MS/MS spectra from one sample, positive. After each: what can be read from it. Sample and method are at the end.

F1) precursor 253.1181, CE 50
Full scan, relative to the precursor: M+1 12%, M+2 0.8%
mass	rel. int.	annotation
60.0443	72	C2H6NO+
74.0599	134	C3H8NO+
103.0541	80	C8H7+
120.0807	999	C8H10N+
Call: Likely formula C12H16N2O4 ([M+H]+, ion C12H17N2O4+). Likely class: Carboxylic acids and derivatives. Confidence 0.99. Retention time: 7.7 min.
Structure candidates for C12H16N2O4 [M+H]+, most likely first: H-Phe-Ser-OH, NC(Cc1ccccc1)C(=O)NC(CO)C(=O)O 10%; something else 90%

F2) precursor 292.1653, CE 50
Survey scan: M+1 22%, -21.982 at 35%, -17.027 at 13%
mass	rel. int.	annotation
84.0806	791	C5H10N+
85.0396	710	C3H5N2O+
91.0537	141	C7H7+
98.0965	107	C6H12N+
107.0489	883	C7H7O+
112.0762	215	C6H10NO+
114.0424	110
136.0756	503	C8H10NO+
146.0602	332	C9H8NO+
150.0449	85
169.0971	124	C8H13N2O2+
195.8378	89
202.1223	106	C13H16NO+
247.1447	264	C14H19N2O2+
275.1391	999	C15H19N2O3+
292.1674	140	C15H22N3O3+ precursor
Call: Composition C15H22N3O3+; not identified further. Likely class: Carboxylic acids and derivatives. Confidence 0.99. Retention time: 7.7 min.

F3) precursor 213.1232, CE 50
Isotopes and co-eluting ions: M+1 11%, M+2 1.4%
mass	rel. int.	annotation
70.0650	999	C4H8N+
116.0706	113	C5H10NO2+
213.1234	61	C10H17N2O3+ precursor
Call: Composition C10H17N2O3+; not identified further. Likely class: Carboxylic acids and derivatives. Confidence 1.00. Retention time: 7.7 min.

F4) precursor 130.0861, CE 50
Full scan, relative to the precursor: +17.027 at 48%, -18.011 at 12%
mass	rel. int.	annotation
56.0494	112	C3H6N+
84.0443	639	C4H6NO+
84.0807	999	C5H10N+
130.0859	243	C6H12NO2+ precursor
Call: Composition C6H12NO2+; not identified further. Likely class: Carboxylic acids and derivatives. Confidence 1.00. Retention time: 7.7 min.

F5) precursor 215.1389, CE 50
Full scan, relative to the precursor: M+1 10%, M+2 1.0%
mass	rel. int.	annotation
70.0650	999	C4H8N+
72.0807	46	C4H10N+
Call: Composition C10H19N2O3+; not identified further. Confidence 1.00. Retention time: 7.7 min.

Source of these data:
Species: Escherichia coli
Instrument: Thermo Orbitrap Exploris 240
Sample metadata: dose: 4x MIC; strain: clinical isolate; material: culture supernatant; time: 0 h
Project: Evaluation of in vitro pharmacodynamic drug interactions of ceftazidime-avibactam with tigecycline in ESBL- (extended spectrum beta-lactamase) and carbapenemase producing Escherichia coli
